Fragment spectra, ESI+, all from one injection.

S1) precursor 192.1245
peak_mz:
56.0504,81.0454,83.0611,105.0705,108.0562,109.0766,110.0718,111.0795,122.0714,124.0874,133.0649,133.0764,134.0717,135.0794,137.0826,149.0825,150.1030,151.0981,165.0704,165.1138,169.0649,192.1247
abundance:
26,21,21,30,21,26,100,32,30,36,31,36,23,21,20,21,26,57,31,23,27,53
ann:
C3H6N+ loss of C6H8N4,C4H5N2+ loss of C5H9N3,C4H7N2+ loss of C5H7N3,-,C5H6N3+ loss of C4H8N2,C6H9N2+ loss of C3H5N3,C5H8N3+ loss of C4H6N2,-,C6H8N3+ loss of C3H6N2,C6H10N3+ loss of C3H4N2,C7H7N3+•,C8H9N2+ loss of CH5N3,C7H8N3+ loss of C2H6N2,C7H9N3+•,C6H9N4+ loss of C3H5N,C7H9N4+ loss of C2H5N,C8H12N3+ loss of CH2N2,C7H11N4+ loss of C2H3N,-,C8H13N4+ loss of HCN,-,C9H14N5+ precursor
Composition C9H14N5+; not identified further. Eluted at 837 s. CE 55.

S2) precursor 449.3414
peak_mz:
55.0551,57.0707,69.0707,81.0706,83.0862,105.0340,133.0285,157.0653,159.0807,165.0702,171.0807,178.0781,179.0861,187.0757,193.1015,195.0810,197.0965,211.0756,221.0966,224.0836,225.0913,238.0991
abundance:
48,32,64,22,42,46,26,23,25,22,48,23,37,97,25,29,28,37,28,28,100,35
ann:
C4H7+,C4H9+,C5H9+,C6H9+,C6H11+,C7H5O+,C8H5O2+,C11H9O+,C11H11O+,C13H9+,C12H11O+,C14H10+•,C14H11+,C12H11O2+,C15H13+,C14H11O+,C14H13O+,C14H11O2+,C16H13O+,C15H12O2+•,C15H13O2+,C16H14O2+•
Composition C31H45O2+; not identified further. Likely class: Prenol lipids. Eluted at 838 s. CE 55.

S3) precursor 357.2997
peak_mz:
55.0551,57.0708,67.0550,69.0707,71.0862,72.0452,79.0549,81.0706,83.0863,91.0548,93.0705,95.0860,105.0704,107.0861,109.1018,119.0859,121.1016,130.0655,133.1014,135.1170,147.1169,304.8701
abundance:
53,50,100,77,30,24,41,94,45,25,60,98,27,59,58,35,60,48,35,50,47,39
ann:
C4H7+,C4H9+,C5H7+,C5H9+,C5H11+,-,C6H7+,C6H9+,C6H11+,C7H7+,C7H9+,C7H11+,C8H9+,C8H11+,C8H13+,C9H11+,C9H13+,-,C10H13+,C10H15+,C11H15+,-
Lipid MG 18:1 (C21H40O4, [M+H]+); chains and positions are not fixed. Eluted at 839 s. CE 55.

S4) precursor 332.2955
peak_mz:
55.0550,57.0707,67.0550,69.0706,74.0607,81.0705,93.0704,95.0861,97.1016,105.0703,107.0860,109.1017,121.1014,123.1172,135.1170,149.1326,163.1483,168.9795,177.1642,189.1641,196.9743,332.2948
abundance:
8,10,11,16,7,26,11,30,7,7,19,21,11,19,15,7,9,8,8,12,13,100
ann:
C4H7+,C4H9+,C5H7+,C5H9+,C3H8NO+,C6H9+,C7H9+,C7H11+,C7H13+,C8H9+,C8H11+,C8H13+,C9H13+,C9H15+,C10H15+ loss of C12H23NO,C11H17+ loss of C11H21NO,C12H19+ loss of C10H19NO,-,C13H21+ loss of C9H17NO,C14H21+ loss of C8H17NO,-,C22H38NO+ precursor
Composition C22H38NO+; not identified further. Likely class: Prenol lipids. Eluted at 844 s. CE 55.

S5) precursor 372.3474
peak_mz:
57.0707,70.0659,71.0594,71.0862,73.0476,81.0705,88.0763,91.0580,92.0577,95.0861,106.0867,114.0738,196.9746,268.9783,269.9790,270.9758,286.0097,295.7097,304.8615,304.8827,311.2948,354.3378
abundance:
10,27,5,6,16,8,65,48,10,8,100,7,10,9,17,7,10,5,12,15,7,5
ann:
C4H9+,C4H8N+,-,C5H11+,-,C6H9+,C4H10NO+,-,-,C7H11+,C4H12NO2+,-,-,-,-,-,-,-,-,-,C20H39O2+ loss of C2H7NO,C22H44NO2+ loss of H2O
Ion C22H46NO3+, likely [M+H]+ of C22H45NO3; structure open. Eluted at 846 s. CE 55.
Possible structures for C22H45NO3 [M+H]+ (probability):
  N,N-bis(2-hydroxyethyl)octadecanamide, CCCCCCCCCCCCCCCCCC(=O)N(CCO)CCO, p=0.49
  none of these, p=0.51

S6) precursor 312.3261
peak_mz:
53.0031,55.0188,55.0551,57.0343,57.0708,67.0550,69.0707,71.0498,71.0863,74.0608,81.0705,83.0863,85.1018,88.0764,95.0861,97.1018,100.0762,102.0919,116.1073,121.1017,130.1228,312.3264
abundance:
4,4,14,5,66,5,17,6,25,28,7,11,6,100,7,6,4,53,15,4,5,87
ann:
-,-,C4H7+,C3H5O+,C4H9+,C5H7+,C5H9+,C4H7O+,C5H11+,C3H8NO+,C6H9+,C6H11+,C6H13+,C4H10NO+,C7H11+,C7H13+,C5H10NO+,C5H12NO+,C6H14NO+ loss of C14H28,C9H13+ loss of C11H29NO,C7H16NO+ loss of C13H26,C20H42NO+ precursor
Composition C20H42NO+; not identified further. Likely class: Fatty Acyls. Eluted at 847 s. CE 55.

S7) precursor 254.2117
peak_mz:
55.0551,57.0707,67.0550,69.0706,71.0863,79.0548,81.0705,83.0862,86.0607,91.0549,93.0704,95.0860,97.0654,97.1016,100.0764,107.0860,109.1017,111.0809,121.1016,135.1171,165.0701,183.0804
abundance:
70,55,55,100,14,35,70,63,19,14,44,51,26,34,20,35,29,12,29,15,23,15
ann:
C4H7+ loss of C11H21NO2,C4H9+ loss of C11H19NO2,C5H7+ loss of C10H21NO2,C5H9+ loss of C10H19NO2,C5H11+ loss of C10H17NO2,C6H7+ loss of C9H21NO2,C6H9+ loss of C9H19NO2,C6H11+ loss of C9H17NO2,C4H8NO+ loss of C11H20O,C7H7+ loss of C8H21NO2,C7H9+ loss of C8H19NO2,C7H11+ loss of C8H17NO2,C6H9O+ loss of C9H19NO,C7H13+ loss of C8H15NO2,C5H10NO+ loss of C10H18O,C8H11+ loss of C7H17NO2,C8H13+ loss of C7H15NO2,C7H11O+ loss of C8H17NO,C9H13+ loss of C6H15NO2,C10H15+ loss of C5H13NO2,-,-
Composition C15H28NO2+; not identified further. Eluted at 851 s. CE 55.

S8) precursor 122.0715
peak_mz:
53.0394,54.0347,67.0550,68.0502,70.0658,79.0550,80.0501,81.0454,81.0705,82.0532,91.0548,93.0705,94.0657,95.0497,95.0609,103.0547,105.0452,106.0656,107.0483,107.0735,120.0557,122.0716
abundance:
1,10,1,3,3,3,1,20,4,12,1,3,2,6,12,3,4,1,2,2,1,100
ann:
C4H5+ loss of C2H3N3,C3H4N+ loss of C3H4N2,C5H7+ loss of CHN3,C4H6N+ loss of C2H2N2,-,-,C5H6N+ loss of CH2N2,C4H5N2+ loss of C2H3N,-,-,-,-,-,-,C5H7N2+ loss of HCN,-,C6H5N2+ loss of NH3,-,-,-,-,C6H8N3+ precursor
Composition C6H8N3+; not identified further. Eluted at 856 s. CE 55.

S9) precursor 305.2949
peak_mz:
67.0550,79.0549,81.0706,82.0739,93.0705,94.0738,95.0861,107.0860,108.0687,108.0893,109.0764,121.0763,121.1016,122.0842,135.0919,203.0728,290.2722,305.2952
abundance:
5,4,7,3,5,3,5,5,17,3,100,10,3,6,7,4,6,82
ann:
C5H7+,-,C6H9+,-,C7H9+,-,C7H11+,C8H11+ loss of C12H26N2,C6H8N2+•,-,C6H9N2+ loss of C14H28,C7H9N2+ loss of C13H28,-,-,C8H11N2+ loss of C12H26,-,-,C20H37N2+ precursor
Composition C20H37N2+; not identified further. Eluted at 857 s. CE 55.
Possible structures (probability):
  4-N-tetradecylbenzene-1,4-diamine, CCCCCCCCCCCCCCNc1ccc(N)cc1 as [M+H]+, p=0.08
  CCCCCCCCCCCCCCNc1cc[n+](C)cc1 as [M]+ (in silico), p=0.04
  none of these, p=0.88

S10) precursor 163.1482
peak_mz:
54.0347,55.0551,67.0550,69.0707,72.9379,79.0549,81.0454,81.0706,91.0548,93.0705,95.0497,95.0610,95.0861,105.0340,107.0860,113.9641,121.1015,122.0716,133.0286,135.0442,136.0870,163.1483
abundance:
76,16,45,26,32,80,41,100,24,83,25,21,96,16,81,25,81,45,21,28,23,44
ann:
-,C4H7+ loss of C8H12,C5H7+ loss of C7H12,C5H9+ loss of C7H10,-,C6H7+ loss of C6H12,-,C6H9+ loss of C6H10,C7H7+ loss of C5H12,C7H9+ loss of C5H10,-,-,C7H11+ loss of C5H8,-,C8H11+ loss of C4H8,-,C9H13+ loss of C3H6,-,-,-,-,C12H19+ precursor
Composition C12H19+; not identified further. Possibly formed in the source. Eluted at 857 s. CE 55.

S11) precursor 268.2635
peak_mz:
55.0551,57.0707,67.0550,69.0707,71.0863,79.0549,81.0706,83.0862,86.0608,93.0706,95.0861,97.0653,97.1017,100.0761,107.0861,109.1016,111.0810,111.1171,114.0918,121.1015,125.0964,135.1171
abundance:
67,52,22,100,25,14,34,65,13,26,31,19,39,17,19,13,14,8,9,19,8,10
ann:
C4H7+,C4H9+,C5H7+,C5H9+ loss of C12H25NO,C5H11+ loss of C12H23NO,C6H7+ loss of C11H27NO,C6H9+ loss of C11H25NO,C6H11+ loss of C11H23NO,C4H8NO+ loss of C13H26,C7H9+ loss of C10H25NO,C7H11+ loss of C10H23NO,C6H9O+ loss of C11H25N,C7H13+ loss of C10H21NO,C5H10NO+ loss of C12H24,C8H11+ loss of C9H23NO,C8H13+ loss of C9H21NO,C7H11O+ loss of C10H23N,C8H15+ loss of C9H19NO,C6H12NO+ loss of C11H22,C9H13+ loss of C8H21NO,C8H13O+ loss of C9H21N,C10H15+ loss of C7H19NO
Composition C17H34NO+; not identified further. Eluted at 861 s. CE 55.

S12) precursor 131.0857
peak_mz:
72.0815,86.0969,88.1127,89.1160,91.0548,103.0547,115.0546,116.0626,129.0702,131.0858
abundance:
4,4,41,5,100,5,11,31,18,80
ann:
-,-,-,-,C7H7+ loss of C3H4,C8H7+ loss of C2H4,C9H7+ loss of CH4,C9H8+•,-,C10H11+ precursor
Composition C10H11+; not identified further. Eluted at 862 s. CE 55.

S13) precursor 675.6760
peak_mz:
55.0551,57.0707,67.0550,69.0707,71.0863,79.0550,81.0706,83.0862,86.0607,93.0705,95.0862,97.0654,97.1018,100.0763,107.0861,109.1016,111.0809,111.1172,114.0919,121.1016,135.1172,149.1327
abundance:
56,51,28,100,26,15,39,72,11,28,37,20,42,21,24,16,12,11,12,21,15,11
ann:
C4H7+,C4H9+,C5H7+,C5H9+,C5H11+,C6H7+,C6H9+,C6H11+,C4H8NO+,C7H9+,C7H11+,C6H9O+,C7H13+,C5H10NO+,C8H11+,C8H13+,C7H11O+,C8H15+,C6H12NO+,C9H13+,C10H15+,C11H17+
Composition C44H87N2O2+; not identified further. Eluted at 864 s. CE 55.

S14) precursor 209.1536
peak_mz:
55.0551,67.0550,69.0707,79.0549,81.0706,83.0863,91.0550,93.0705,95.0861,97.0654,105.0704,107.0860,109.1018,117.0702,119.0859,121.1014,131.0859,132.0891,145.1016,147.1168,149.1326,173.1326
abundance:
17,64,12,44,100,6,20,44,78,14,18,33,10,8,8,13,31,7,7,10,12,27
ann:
C4H7+ loss of C9H14O2,C5H7+ loss of C8H14O2,C5H9+ loss of C8H12O2,C6H7+ loss of C7H14O2,C6H9+ loss of C7H12O2,C6H11+ loss of C7H10O2,C7H7+ loss of C6H14O2,C7H9+ loss of C6H12O2,C7H11+ loss of C6H10O2,C6H9O+ loss of C7H12O,C8H9+ loss of C5H12O2,C8H11+ loss of C5H10O2,C8H13+ loss of C5H8O2,-,C9H11+ loss of C4H10O2,C9H13+ loss of C4H8O2,C10H11+ loss of C3H10O2,-,C11H13+ loss of C2H8O2,C11H15+ loss of C2H6O2,C11H17+ loss of C2H4O2,C13H17+ loss of 2 H2O
Composition C13H21O2+; not identified further. Eluted at 864 s. CE 55.

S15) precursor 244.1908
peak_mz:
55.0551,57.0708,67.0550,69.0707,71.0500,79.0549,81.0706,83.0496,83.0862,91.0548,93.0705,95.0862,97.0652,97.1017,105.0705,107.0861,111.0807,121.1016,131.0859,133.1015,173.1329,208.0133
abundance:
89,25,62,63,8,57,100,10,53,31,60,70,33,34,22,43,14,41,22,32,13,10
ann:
C4H7+ loss of C9H19NO3,C4H9+ loss of C9H17NO3,C5H7+ loss of C8H19NO3,C5H9+ loss of C8H17NO3,C4H7O+ loss of C9H19NO2,C6H7+ loss of C7H19NO3,C6H9+ loss of C7H17NO3,C5H7O+ loss of C8H19NO2,C6H11+ loss of C7H15NO3,C7H7+ loss of C6H19NO3,C7H9+ loss of C6H17NO3,C7H11+ loss of C6H15NO3,C6H9O+ loss of C7H17NO2,C7H13+ loss of C6H13NO3,C8H9+ loss of C5H17NO3,C8H11+ loss of C5H15NO3,C7H11O+ loss of C6H15NO2,C9H13+ loss of C4H13NO3,C10H11+ loss of C3H15NO3,C10H13+ loss of C3H13NO3,C13H17+ loss of H9NO3,-
Composition C13H26NO3+; not identified further. Eluted at 864 s. CE 55.

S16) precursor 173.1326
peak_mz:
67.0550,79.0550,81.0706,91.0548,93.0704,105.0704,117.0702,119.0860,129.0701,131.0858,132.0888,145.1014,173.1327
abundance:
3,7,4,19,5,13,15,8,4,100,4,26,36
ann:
-,C6H7+ loss of C7H10,C6H9+ loss of C7H8,C7H7+ loss of C6H10,C7H9+ loss of C6H8,C8H9+ loss of C5H8,C9H9+ loss of C4H8,C9H11+ loss of C4H6,C10H9+ loss of C3H8,C10H11+ loss of C3H6,-,C11H13+ loss of C2H4,C13H17+ precursor
Composition C13H17+; not identified further. Eluted at 864 s. CE 55.

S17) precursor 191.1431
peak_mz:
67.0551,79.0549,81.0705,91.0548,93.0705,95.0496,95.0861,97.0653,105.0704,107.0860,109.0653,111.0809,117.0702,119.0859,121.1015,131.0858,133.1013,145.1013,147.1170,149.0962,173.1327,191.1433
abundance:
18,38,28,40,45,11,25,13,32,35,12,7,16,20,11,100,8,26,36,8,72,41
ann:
C5H7+ loss of C8H12O,C6H7+ loss of C7H12O,C6H9+ loss of C7H10O,C7H7+ loss of C6H12O,C7H9+ loss of C6H10O,C6H7O+ loss of C7H12,C7H11+ loss of C6H8O,C6H9O+ loss of C7H10,C8H9+ loss of C5H10O,C8H11+ loss of C5H8O,C7H9O+ loss of C6H10,C7H11O+ loss of C6H8,C9H9+ loss of C4H10O,C9H11+ loss of C4H8O,C9H13+ loss of C4H6O,C10H11+ loss of C3H8O,C10H13+ loss of C3H6O,C11H13+ loss of C2H6O,C11H15+ loss of C2H4O,C10H13O+ loss of C3H6,C13H17+ loss of H2O,C13H19O+ precursor
Composition C13H19O+; not identified further. Possibly formed in the source. Eluted at 865 s. CE 55.

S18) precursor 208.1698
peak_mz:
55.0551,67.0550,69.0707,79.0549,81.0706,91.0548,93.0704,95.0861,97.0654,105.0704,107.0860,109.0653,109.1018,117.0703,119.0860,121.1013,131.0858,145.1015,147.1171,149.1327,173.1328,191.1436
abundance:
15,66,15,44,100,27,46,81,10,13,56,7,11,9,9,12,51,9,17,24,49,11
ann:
C4H7+ loss of C9H15NO,C5H7+ loss of C8H15NO,C5H9+ loss of C8H13NO,C6H7+ loss of C7H15NO,C6H9+ loss of C7H13NO,C7H7+ loss of C6H15NO,C7H9+ loss of C6H13NO,C7H11+ loss of C6H11NO,C6H9O+ loss of C7H13N,C8H9+ loss of C5H13NO,C8H11+ loss of C5H11NO,C7H9O+ loss of C6H13N,C8H13+ loss of C5H9NO,-,C9H11+ loss of C4H11NO,C9H13+ loss of C4H9NO,C10H11+ loss of C3H11NO,C11H13+ loss of C2H9NO,C11H15+ loss of C2H7NO,C11H17+ loss of C2H5NO,C13H17+ loss of H2O + NH3,C13H19O+ loss of NH3
Composition C13H22NO+; not identified further. Eluted at 865 s. CE 55.

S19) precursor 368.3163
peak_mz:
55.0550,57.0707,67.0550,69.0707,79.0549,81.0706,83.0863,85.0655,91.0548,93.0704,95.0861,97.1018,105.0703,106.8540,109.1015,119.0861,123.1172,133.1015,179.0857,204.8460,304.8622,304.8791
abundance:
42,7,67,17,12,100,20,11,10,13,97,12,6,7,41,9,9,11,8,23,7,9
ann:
C4H7+,C4H9+,C5H7+,C5H9+,C6H7+,C6H9+,C6H11+,C5H9O+,C7H7+,C7H9+,C7H11+,C7H13+,C8H9+,-,C8H13+,C9H11+,C9H15+,C10H13+,-,-,-,-
Composition C22H42NO3+; not identified further. Eluted at 865 s. CE 55.

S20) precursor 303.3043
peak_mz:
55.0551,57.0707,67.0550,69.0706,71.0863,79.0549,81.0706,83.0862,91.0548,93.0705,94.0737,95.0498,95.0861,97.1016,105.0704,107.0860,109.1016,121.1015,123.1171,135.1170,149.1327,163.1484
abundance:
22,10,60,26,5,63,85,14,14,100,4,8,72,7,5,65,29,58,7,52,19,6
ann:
C4H7+,C4H9+,C5H7+,C5H9+,C5H11+,C6H7+,C6H9+,C6H11+,C7H7+,C7H9+,-,-,C7H11+,C7H13+,C8H9+ loss of C14H30,C8H11+ loss of C14H28,C8H13+ loss of C14H26,C9H13+ loss of C13H26,C9H15+ loss of C13H24,C10H15+ loss of C12H24,C11H17+ loss of C11H22,C12H19+ loss of C10H20
Composition C22H39+; not identified further. Eluted at 867 s. CE 55.
Possible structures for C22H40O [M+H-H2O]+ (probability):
  2-ethyl-3-[(2Z,5Z)-octadeca-2,5-dienyl]oxirane, CCCCCCCCCCCCC=CCC=CCC1OC1CC, p=0.05
  CCC=CCC=CCC=CC(O)CCCCCCCCCCC (in silico), p=0.03
  2-dodecyl-3-[(2Z,5Z)-octa-2,5-dienyl]oxirane, CCC=CCC=CCC1OC1CCCCCCCCCCCC, p=0.03
  none of these, p=0.89

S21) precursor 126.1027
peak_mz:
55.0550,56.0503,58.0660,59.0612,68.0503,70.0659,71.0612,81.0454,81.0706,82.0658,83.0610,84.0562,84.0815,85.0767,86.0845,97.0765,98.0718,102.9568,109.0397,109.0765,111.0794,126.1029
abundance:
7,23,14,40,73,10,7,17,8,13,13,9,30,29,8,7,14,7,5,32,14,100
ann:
C4H7+ loss of C2H5N3,C3H6N+ loss of C3H6N2,C3H8N+ loss of C3H4N2,C2H7N2+ loss of C4H5N,C4H6N+ loss of C2H6N2,C4H8N+ loss of C2H4N2,C3H7N2+ loss of C3H5N,C4H5N2+ loss of C2H7N,-,C5H8N+ loss of CH4N2,C4H7N2+ loss of C2H5N,C3H6N3+ loss of C3H6,C5H10N+ loss of CH2N2,C4H9N2+ loss of C2H3N,-,C5H9N2+ loss of CH3N,C4H8N3+ loss of C2H4,-,-,C6H9N2+ loss of NH3,-,C6H12N3+ precursor
Composition C6H12N3+; not identified further. Eluted at 871 s. CE 55.

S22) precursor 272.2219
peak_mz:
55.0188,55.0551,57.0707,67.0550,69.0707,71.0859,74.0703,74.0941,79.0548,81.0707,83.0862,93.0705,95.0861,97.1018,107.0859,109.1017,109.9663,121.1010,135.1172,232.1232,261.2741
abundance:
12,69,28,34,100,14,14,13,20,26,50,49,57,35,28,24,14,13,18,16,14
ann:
C3H3O+,C4H7+,C4H9+,C5H7+,C5H9+,C5H11+,-,-,C6H7+ loss of C9H23NO3,C6H9+ loss of C9H21NO3,C6H11+ loss of C9H19NO3,C7H9+ loss of C8H21NO3,C7H11+ loss of C8H19NO3,C7H13+ loss of C8H17NO3,C8H11+ loss of C7H19NO3,C8H13+ loss of C7H17NO3,-,C9H13+ loss of C6H17NO3,C10H15+ loss of C5H15NO3,-,-
Composition C15H30NO3+; not identified further. Eluted at 872 s. CE 55.

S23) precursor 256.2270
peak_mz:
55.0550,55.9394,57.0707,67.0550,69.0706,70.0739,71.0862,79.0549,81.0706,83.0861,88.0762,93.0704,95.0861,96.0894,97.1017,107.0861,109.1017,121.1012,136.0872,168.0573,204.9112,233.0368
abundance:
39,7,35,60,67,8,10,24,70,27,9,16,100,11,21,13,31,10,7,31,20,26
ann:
C4H7+,-,C4H9+ loss of C11H21NO2,C5H7+ loss of C10H23NO2,C5H9+ loss of C10H21NO2,-,C5H11+ loss of C10H19NO2,C6H7+ loss of C9H23NO2,C6H9+ loss of C9H21NO2,C6H11+ loss of C9H19NO2,-,C7H9+ loss of C8H21NO2,C7H11+ loss of C8H19NO2,-,C7H13+ loss of C8H17NO2,C8H11+ loss of C7H19NO2,C8H13+ loss of C7H17NO2,C9H13+ loss of C6H17NO2,-,-,-,-
Composition C15H30NO2+; not identified further. Eluted at 874 s. CE 55.

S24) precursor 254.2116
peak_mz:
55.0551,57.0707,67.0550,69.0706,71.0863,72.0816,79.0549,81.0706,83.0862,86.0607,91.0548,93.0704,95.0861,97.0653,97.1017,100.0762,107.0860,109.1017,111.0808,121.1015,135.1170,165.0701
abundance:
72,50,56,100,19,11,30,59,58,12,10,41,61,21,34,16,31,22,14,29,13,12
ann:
C4H7+ loss of C11H21NO2,C4H9+ loss of C11H19NO2,C5H7+ loss of C10H21NO2,C5H9+ loss of C10H19NO2,C5H11+ loss of C10H17NO2,C4H10N+ loss of C11H18O2,C6H7+ loss of C9H21NO2,C6H9+ loss of C9H19NO2,C6H11+ loss of C9H17NO2,C4H8NO+ loss of C11H20O,C7H7+ loss of C8H21NO2,C7H9+ loss of C8H19NO2,C7H11+ loss of C8H17NO2,C6H9O+ loss of C9H19NO,C7H13+ loss of C8H15NO2,C5H10NO+ loss of C10H18O,C8H11+ loss of C7H17NO2,C8H13+ loss of C7H15NO2,C7H11O+ loss of C8H17NO,C9H13+ loss of C6H15NO2,C10H15+ loss of C5H13NO2,-
Composition C15H28NO2+; not identified further. Eluted at 874 s. CE 55.

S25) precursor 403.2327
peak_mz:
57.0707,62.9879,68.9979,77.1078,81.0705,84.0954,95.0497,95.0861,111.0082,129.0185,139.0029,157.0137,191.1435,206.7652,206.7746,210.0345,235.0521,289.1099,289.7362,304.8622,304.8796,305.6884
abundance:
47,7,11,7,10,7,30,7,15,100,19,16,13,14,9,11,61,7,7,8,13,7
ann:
C4H9+,-,C3HO2+,-,C6H9+,-,C6H7O+,C7H11+,C5H3O3+,C5H5O4+,-,C6H5O5+,C13H19O+,-,-,-,-,-,-,-,-,-
Composition C20H35O8+; not identified further. Likely class: Carboxylic acids and derivatives. Eluted at 877 s. CE 55.

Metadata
Organism: Bacteroides thetaiotaomicron
Instrument: Thermo Q-Exactive HF
Sample: strain: ATCC 29148; treatment: 13C-labelled inulin tracer; material: microbial cells; method: Fmoc-derivatization-LC-HRMS; time: 24 h; sample source: Bacteroides thetaiotaomicron cells
Dataset: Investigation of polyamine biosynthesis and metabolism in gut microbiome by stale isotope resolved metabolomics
